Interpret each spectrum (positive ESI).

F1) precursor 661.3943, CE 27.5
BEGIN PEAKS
(55.0551,36) = C4H7+
(67.0549,98) = C5H7+
(69.0342,27) = C4H5O+
(69.0706,38) = C5H9+
(79.0548,95) = C6H7+
(81.0341,100) = C5H5O+
(81.0704,91) = C6H9+
(83.0498,17) = C5H7O+
(83.0860,21) = C6H11+
(91.0547,90) = C7H7+
(93.0703,91) = C7H9+
(95.0496,41) = C6H7O+
(95.0860,54) = C7H11+
(97.0288,30) = C5H5O2+
(105.0702,70) = C8H9+
(107.0858,41) = C8H11+
(109.1014,18) = C8H13+
(117.0701,35) = C9H9+
(119.0857,58) = C9H11+
(121.1013,42) = C9H13+
(129.0697,22) = C10H9+
(131.0855,42) = C10H11+
(133.1012,39) = C10H13+
(135.1167,22) = C10H15+
(143.0856,24) = C11H11+
(145.1008,34) = C11H13+
(147.1165,36) = C11H15+
(157.1013,26) = C12H13+
(159.1169,24) = C12H15+
(163.0387,27) = C9H7O3+
(171.1167,23) = C13H15+
(239.1062,30) = C16H15O2+
(327.1231,25) = C19H19O5+
(499.3419,62) = C31H47O5+
(583.2044,18)
(643.2247,32)
END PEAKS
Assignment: The ion is C37H57O10+. Estimated probability 0.96.

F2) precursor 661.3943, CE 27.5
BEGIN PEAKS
(55.0550,30) = C4H7+
(67.0550,87) = C5H7+
(69.0342,17) = C4H5O+
(69.0706,31) = C5H9+
(79.0548,78) = C6H7+
(81.0341,89) = C5H5O+
(81.0705,78) = C6H9+
(91.0547,82) = C7H7+
(93.0703,100) = C7H9+
(95.0496,33) = C6H7O+
(95.0860,64) = C7H11+
(97.0288,22) = C5H5O2+
(105.0702,58) = C8H9+
(107.0859,39) = C8H11+
(109.1015,18) = C8H13+
(117.0700,26) = C9H9+
(119.0857,54) = C9H11+
(121.1014,37) = C9H13+
(129.0699,24) = C10H9+
(131.0855,34) = C10H11+
(133.1010,32) = C10H13+
(135.1168,19) = C10H15+
(137.0959,19) = C9H13O+
(143.0856,20) = C11H11+
(145.1012,34) = C11H13+
(147.1166,32) = C11H15+
(157.1010,20) = C12H13+
(159.1166,22) = C12H15+
(163.0390,43) = C9H7O3+
(169.1011,17) = C13H13+
(171.1168,19) = C13H15+
(173.0235,19)
(187.0395,18) = C11H7O3+
(345.1338,28) = C19H21O6+
(499.3417,55) = C31H47O5+
(643.3635,16)
END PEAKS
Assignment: The ion is C37H57O10+. Estimated probability 0.96.

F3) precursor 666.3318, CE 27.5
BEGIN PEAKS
(55.0550,9) = C4H7+
(67.0549,26) = C5H7+
(69.0341,8) = C4H5O+
(69.0705,18) = C5H9+
(79.0547,15) = C6H7+
(81.0340,7) = C5H5O+
(81.0704,50) = C6H9+
(83.0860,9) = C6H11+
(85.0289,18) = C4H5O2+
(85.0653,16) = C5H9O+
(87.0082,7) = C3H3O3+
(91.0546,22) = C7H7+
(93.0703,74) = C7H9+
(95.0496,6) = C6H7O+
(95.0859,53) = C7H11+
(97.0287,10) = C5H5O2+
(105.0185,12) = C3H5O4+
(105.0701,61) = C8H9+
(107.0857,49) = C8H11+
(109.0285,7) = C6H5O2+
(109.1014,84) = C8H13+
(111.0806,12) = C7H11O+
(119.0856,51) = C9H11+
(121.1012,55) = C9H13+
(123.1169,16) = C9H15+
(125.0961,5) = C8H13O+
(127.0389,15) = C6H7O3+
(133.1011,28) = C10H13+
(135.1167,46) = C10H15+
(145.0491,6) = C6H9O4+
(147.1166,63) = C11H15+
(161.1324,22) = C12H17+
(165.1266,6)
(175.1478,9) = C13H19+
(203.1792,100) = C15H23+
(221.1897,9) = C15H25O+
END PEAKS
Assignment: Likely formula C30H48O15 ([M+NH4]+, ion C30H52NO15+). Estimated probability 0.97.

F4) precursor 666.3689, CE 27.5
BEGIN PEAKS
(55.0549,13) = C4H7+
(57.0343,55) = C3H5O+
(67.0550,93) = C5H7+
(69.0706,11) = C5H9+
(71.0498,23) = C4H7O+
(79.0549,69) = C6H7+
(81.0341,81) = C5H5O+
(81.0704,56) = C6H9+
(83.0859,15) = C6H11+
(85.0290,19) = C4H5O2+
(91.0547,90) = C7H7+
(93.0703,50) = C7H9+
(95.0496,24) = C6H7O+
(95.0860,28) = C7H11+
(105.0702,19) = C8H9+
(107.0858,39) = C8H11+
(109.1014,68) = C8H13+
(119.0857,80) = C9H11+
(125.0961,21) = C8H13O+
(135.0803,21) = C9H11O+
(135.1166,15) = C10H15+
(137.0959,39) = C9H13O+
(147.0805,14) = C10H11O+
(153.0908,18) = C9H13O2+
(165.0908,32) = C10H13O2+
(193.1228,14) = C12H17O2+
(227.1275,100) = C12H19O4+
(239.1274,28) = C13H19O4+
(255.1596,17) = C14H23O4+
(257.1378,15) = C13H21O5+
(267.1590,45) = C15H23O4+
(393.2264,43)
(411.2374,68) = C22H35O7+
(419.2425,72)
(437.2528,48)
(469.2799,38) = C25H41O8+
END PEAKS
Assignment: Likely formula C31H52O14 ([M+NH4]+, ion C31H56NO14+). Estimated probability 0.97.

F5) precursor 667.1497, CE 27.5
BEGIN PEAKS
(153.0180,5) = C7H5O4+
(287.0545,100) = C15H11O6+
END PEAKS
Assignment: The ion is C29H31O18+. Class: Flavonoids. Estimated probability 0.99.

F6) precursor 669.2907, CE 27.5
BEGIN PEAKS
(202.0493,12) = C11H8NO3+
(234.0757,10) = C12H12NO4+
(402.1823,7) = C24H24N3O3+
(415.1945,4)
(416.1970,7) = C25H26N3O3+
(417.2061,5) = C27H29O4+
(418.2143,4)
(430.2124,6) = C26H28N3O3+
(491.2060,5)
(501.2289,5)
(507.2015,7) = C29H31O8+
(521.2187,7)
(535.2335,4)
(559.2327,8) = C33H35O8+
(561.2530,11) = C36H35NO5+•
(563.2294,13) = C33H31N4O5+
(564.2357,9) = C30H34N3O8+
(605.2381,6)
(619.2541,45) = C36H35N4O6+ loss of CH6O2
(620.2587,9)
(622.2371,5)
(637.2646,66) = C36H37N4O7+ loss of CH4O
(638.2656,5)
(651.2805,100) = C37H39N4O7+ loss of H2O
(652.2800,10)
END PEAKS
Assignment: Likely formula C37H40N4O8 ([M+H]+, ion C37H41N4O8+). Class: Tetrapyrroles and derivatives. Estimated probability 0.97.
Possible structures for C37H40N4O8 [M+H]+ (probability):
- C=Cc1c(C)c2cc3nc(c4c5nc(cc6[nH]c(cc1[nH]2)c(C)c6CC)C(C)=C5C(=O)OC4(O)C(=O)OC)C(CCC(=O)OCCO)C3C, p=0.10
- other, p=0.90

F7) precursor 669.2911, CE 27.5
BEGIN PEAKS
(391.1938,1)
(393.2082,4) = C26H25N4+
(405.1636,2)
(419.1856,4) = C26H27O5+
(420.1947,3)
(421.2019,7)
(433.2117,3) = C26H29N2O4+
(434.2109,1)
(447.1816,2)
(448.1875,4) = C25H26N3O5+
(449.1964,6) = C27H29O6+
(461.2031,3)
(462.2093,2)
(463.2194,1) = C22H31N4O7+
(473.1974,1)
(475.2235,1) = C28H31N2O5+
(476.1757,1)
(477.1900,3)
(489.1887,1)
(491.2056,2)
(503.2079,2)
(507.2434,5) = C36H31N2O+
(535.2341,12)
(549.2505,4)
(559.2321,2)
(563.2286,20) = C33H31N4O5+
(567.2672,1)
(577.2433,4) = C31H35N3O8+•
(578.2509,1) = C31H36N3O8+ loss of C6H5N
(581.2769,2) = C34H37N4O5+ loss of C3H4O3
(595.2543,5) = C34H35N4O6+ loss of C3H6O2
(609.2703,6) = C35H37N4O6+ loss of C2H4O2
(623.2502,6) = C35H35N4O7+ loss of C2H6O
(637.2636,2)
(641.2968,2) = C36H41N4O7+ loss of CO
(669.2912,100) = C37H41N4O8+ precursor
END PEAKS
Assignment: Likely formula C37H40N4O8 ([M+H]+, ion C37H41N4O8+). Class: Tetrapyrroles and derivatives. Estimated probability 0.96.

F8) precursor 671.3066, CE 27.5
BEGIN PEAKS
(55.0550,4) = C4H7+
(67.0549,8) = C5H7+
(79.0549,5) = C6H7+
(81.0341,5) = C5H5O+
(81.0706,6) = C6H9+
(91.0547,4) = C7H7+
(93.0705,6) = C7H9+
(95.0493,4) = C6H7O+
(95.0864,4) = C7H11+
(105.0704,5) = C8H9+
(121.1013,3) = C9H13+
(131.0853,3) = C10H11+
(145.1013,3) = C11H13+
(395.2225,5)
(423.2180,5)
(431.2256,3)
(459.2175,5)
(461.1993,6)
(469.2560,3)
(477.2353,4) = C23H33N4O7+
(487.2140,5)
(503.2070,4) = C30H31O7+
(505.2253,6)
(507.2414,4)
(519.2401,10)
(537.2533,4)
(547.2330,35) = C32H35O8+
(561.2517,4)
(562.2548,3) = C31H36N3O7+
(575.2291,13) = C34H31N4O5+ loss of C3H12O3
(593.2750,43) = C35H37N4O5+ loss of C2H6O3
(621.2724,11) = C36H37N4O6+ loss of CH6O2
(639.2758,4)
(653.2960,77) = C37H41N4O7+ loss of H2O
(653.3917,3)
(671.3065,100) = C37H43N4O8+ precursor
END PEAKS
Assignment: Likely formula C37H42N4O8 ([M+H]+, ion C37H43N4O8+). Class: Tetrapyrroles and derivatives. Estimated probability 0.93.
Possible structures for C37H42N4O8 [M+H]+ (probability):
- CCC1c2cc3[nH]c(c(C(=O)C(=O)OC)c4nc(cc5[nH]c(cc(n2)C1C)c(C(C)=O)c5C)C(C)C4CCC(=O)OC)c(C(=O)OC)c3C, p=0.23
- other, p=0.77

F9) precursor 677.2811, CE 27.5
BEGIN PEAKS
(94.0655,14) = C6H8N+
(108.0811,24) = C7H10N+
(120.0811,11) = C8H10N+
(122.0602,54) = C7H8NO+
(124.0758,28) = C7H10NO+
(134.0600,12) = C8H8NO+
(136.0756,74) = C8H10NO+
(138.0550,8) = C7H8NO2+
(138.0912,36) = C8H12NO+
(144.0444,10) = C9H6NO+
(146.0599,19) = C9H8NO+
(150.0549,33) = C8H8NO2+
(152.0707,10) = C8H10NO2+
(160.0392,19) = C9H6NO2+
(162.0549,85) = C9H8NO2+
(164.0705,100) = C9H10NO2+
(172.0392,51) = C10H6NO2+
(174.0550,8) = C10H8NO2+
(180.1018,23) = C10H14NO2+
(182.0813,14) = C9H12NO3+
(190.0496,21) = C10H8NO3+
(204.0655,83) = C11H10NO3+
(279.1121,9)
(287.1396,9) = C16H19N2O3+
(297.1230,41) = C17H17N2O3+
(317.0652,31) = C16H13O7+
(323.1022,37) = C18H15N2O4+
(329.1493,14) = C18H21N2O4+
(339.1327,11) = C16H21NO7+•
(355.1292,11) = C19H19N2O5+
(373.1391,13) = C19H21N2O6+
(446.1705,11) = C25H24N3O5+
(522.2307,18)
(627.2441,16) = C34H35N4O8+ loss of CH6O2
(645.2554,15) = C34H37N4O9+ loss of CH4O
(659.2692,12)
END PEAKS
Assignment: Likely formula C35H40N4O10 ([M+H]+, ion C35H41N4O10+). Class: Tetrapyrroles and derivatives. Estimated probability 0.99.

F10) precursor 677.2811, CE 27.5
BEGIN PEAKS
(94.0655,14) = C6H8N+
(108.0811,24) = C7H10N+
(120.0811,11) = C8H10N+
(122.0602,54) = C7H8NO+
(124.0758,28) = C7H10NO+
(134.0600,12) = C8H8NO+
(136.0756,74) = C8H10NO+
(138.0550,8) = C7H8NO2+
(138.0912,36) = C8H12NO+
(144.0444,10) = C9H6NO+
(146.0599,19) = C9H8NO+
(150.0549,33) = C8H8NO2+
(152.0707,10) = C8H10NO2+
(160.0392,19) = C9H6NO2+
(162.0549,85) = C9H8NO2+
(164.0705,100) = C9H10NO2+
(172.0392,51) = C10H6NO2+
(174.0550,8) = C10H8NO2+
(180.1018,23) = C10H14NO2+
(182.0813,14) = C9H12NO3+
(190.0496,21) = C10H8NO3+
(204.0655,83) = C11H10NO3+
(279.1121,9)
(287.1396,9) = C16H19N2O3+
(297.1230,41) = C17H17N2O3+
(317.0652,31) = C16H13O7+
(323.1022,37) = C18H15N2O4+
(329.1493,14) = C18H21N2O4+
(339.1327,11) = C16H21NO7+•
(355.1292,11) = C19H19N2O5+
(373.1391,13) = C19H21N2O6+
(446.1705,11) = C25H24N3O5+
(522.2307,18)
(627.2441,16) = C34H35N4O8+ loss of CH6O2
(645.2554,15) = C34H37N4O9+ loss of CH4O
(659.2692,12)
END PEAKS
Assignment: Likely formula C35H40N4O10 ([M+H]+, ion C35H41N4O10+). Class: Tetrapyrroles and derivatives. Estimated probability 0.99.

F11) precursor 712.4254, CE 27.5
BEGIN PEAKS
(55.0186,10) = C3H3O+
(55.0550,11) = C4H7+
(57.0343,17) = C3H5O+
(61.0291,7) = C2H5O2+
(67.0550,50) = C5H7+
(69.0706,14) = C5H9+
(79.0548,55) = C6H7+
(81.0341,10) = C5H5O+
(81.0704,44) = C6H9+
(83.0133,8) = C4H3O2+
(85.0290,8) = C4H5O2+
(91.0547,78) = C7H7+
(93.0703,54) = C7H9+
(95.0494,6) = C6H7O+
(95.0860,36) = C7H11+
(105.0701,15) = C8H9+
(107.0858,46) = C8H11+
(109.1014,15) = C8H13+
(115.0543,7) = C9H7+
(117.0701,53) = C9H9+
(119.0857,13) = C9H11+
(121.1013,16) = C9H13+
(131.0854,10) = C10H11+
(133.1012,8) = C10H13+
(135.0804,64) = C9H11O+
(135.1166,10) = C10H15+
(145.1008,7) = C11H13+
(149.1325,6) = C11H17+
(159.1169,7) = C12H15+
(163.0752,12) = C10H11O2+
(173.1323,6) = C13H17+
(199.0961,9) = C10H15O4+
(255.1225,100) = C13H19O5+
(261.2209,17) = C18H29O+
(335.2577,85) = C21H35O3+
(515.3365,41) = C31H47O6+
END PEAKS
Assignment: Likely formula C37H58O12 ([M+NH4]+, ion C37H62NO12+). Estimated probability 0.94.

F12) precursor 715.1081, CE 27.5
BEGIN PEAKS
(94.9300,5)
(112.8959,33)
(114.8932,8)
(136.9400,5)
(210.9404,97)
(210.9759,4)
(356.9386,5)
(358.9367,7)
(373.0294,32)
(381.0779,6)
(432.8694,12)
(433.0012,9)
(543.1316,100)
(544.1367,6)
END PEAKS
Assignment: No annotation.

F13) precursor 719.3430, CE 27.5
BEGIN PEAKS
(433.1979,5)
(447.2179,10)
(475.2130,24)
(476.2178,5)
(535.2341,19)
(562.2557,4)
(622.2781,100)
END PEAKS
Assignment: No annotation.

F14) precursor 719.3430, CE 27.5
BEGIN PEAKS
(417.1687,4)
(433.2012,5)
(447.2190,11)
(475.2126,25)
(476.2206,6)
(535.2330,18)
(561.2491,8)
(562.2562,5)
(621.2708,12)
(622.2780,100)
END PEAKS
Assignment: Not annotated.

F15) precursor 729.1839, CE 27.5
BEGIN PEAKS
(169.0473,5) = C6H10NaO4+
(192.0394,10) = C8H9NaO4+•
(217.0475,6) = C10H10NaO4+
(218.0542,4)
(227.0521,11) = C8H12NaO6+
(231.0631,6) = C11H12NaO4+
(232.0711,8)
(233.0782,22) = C11H14NaO4+
(271.0420,5) = C9H12NaO8+
(395.1310,8) = C17H24NaO9+
(437.1415,57) = C19H26NaO10+
(481.1314,94) = C20H26NaO12+
(482.1350,5)
(641.2045,31) = C27H38NaO16+ loss of C2O4
(643.1851,11) = C26H36NaO17+ loss of C3H2O3
(685.1950,40) = C28H38NaO18+ loss of CO2
(729.1838,100) = C29H38NaO20+ precursor
END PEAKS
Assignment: The ion is C29H38NaO20+. Estimated probability 0.91.

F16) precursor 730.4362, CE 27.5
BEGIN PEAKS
(55.0550,17) = C4H7+
(57.0343,23) = C3H5O+
(67.0549,89) = C5H7+
(69.0706,22) = C5H9+
(79.0548,80) = C6H7+
(81.0341,37) = C5H5O+
(81.0705,86) = C6H9+
(85.0289,19) = C4H5O2+
(91.0547,56) = C7H7+
(93.0703,69) = C7H9+
(95.0859,57) = C7H11+
(97.0288,12) = C5H5O2+
(97.0652,16) = C6H9O+
(105.0703,28) = C8H9+
(107.0858,62) = C8H11+
(109.0651,14) = C7H9O+
(109.1014,22) = C8H13+
(117.0701,40) = C9H9+
(119.0856,21) = C9H11+
(121.1014,24) = C9H13+
(131.0857,13) = C10H11+
(133.1013,18) = C10H13+
(135.0804,82) = C9H11O+
(135.1166,17) = C10H15+
(145.1010,13) = C11H13+
(163.0752,70) = C10H11O2+
(181.0858,24) = C10H13O3+
(184.0732,15) = C9H12O4+•
(255.1224,67) = C13H19O5+
(261.2214,25) = C18H29O+
(273.1331,52) = C13H21O6+
(335.2575,100) = C21H35O3+
(423.2900,14)
(497.3257,15)
(515.3361,54)
(533.3464,32) = C31H49O7+
END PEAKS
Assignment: Likely formula C37H60O13 ([M+NH4]+, ion C37H64NO13+). Estimated probability 0.91.

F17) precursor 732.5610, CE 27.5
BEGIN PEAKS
(55.0550,7) = C4H7+
(60.0452,54) = C2H6NO+
(67.0550,11) = C5H7+
(69.0706,10) = C5H9+
(79.0548,7) = C6H7+
(81.0705,13) = C6H9+
(83.0861,7) = C6H11+
(91.0546,6) = C7H7+
(93.0704,6) = C7H9+
(95.0860,10) = C7H11+
(97.1016,4) = C7H13+
(105.0703,4) = C8H9+
(109.1014,5) = C8H13+
(119.0856,5) = C9H11+
(133.1009,4) = C10H13+
(262.2527,24) = C18H32N+
(263.2362,4)
(272.2582,7) = C16H34NO2+
(280.2635,23) = C18H34NO+
(298.2738,8) = C18H36NO2+
(534.4875,15) = C34H64NO3+
(552.4983,100) = C34H66NO4+
(570.5088,28) = C34H68NO5+
END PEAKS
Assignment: Likely formula C40H77NO10 ([M+H]+, ion C40H78NO10+). Estimated probability 0.98.

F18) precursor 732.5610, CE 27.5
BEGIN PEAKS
(55.0550,7) = C4H7+
(57.0707,5) = C4H9+
(60.0452,62) = C2H6NO+
(67.0550,12) = C5H7+
(69.0706,11) = C5H9+
(79.0548,6) = C6H7+
(81.0705,13) = C6H9+
(83.0860,8) = C6H11+
(91.0547,7) = C7H7+
(93.0704,6) = C7H9+
(95.0860,13) = C7H11+
(97.1015,5) = C7H13+
(105.0704,5) = C8H9+
(107.0860,5) = C8H11+
(109.1015,4) = C8H13+
(119.0858,5) = C9H11+
(121.1014,5) = C9H13+
(133.1011,4) = C10H13+
(245.2264,4) = C18H29+
(262.2528,27) = C18H32N+
(272.2579,5) = C16H34NO2+
(280.2634,24) = C18H34NO+
(298.2739,10) = C18H36NO2+
(516.4750,4)
(534.4885,18) = C34H64NO3+
(552.4985,100) = C34H66NO4+
(553.5022,8)
(570.5087,29) = C34H68NO5+
END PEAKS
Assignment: Likely formula C40H77NO10 ([M+H]+, ion C40H78NO10+). Class: Sphingolipids. Estimated probability 0.97.

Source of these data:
Study organism: Oenanthe javanica
Instrument: Q Exactive
Study: Reference metabolome of Oenanthe javanica, several tissues, redundant spectra removed
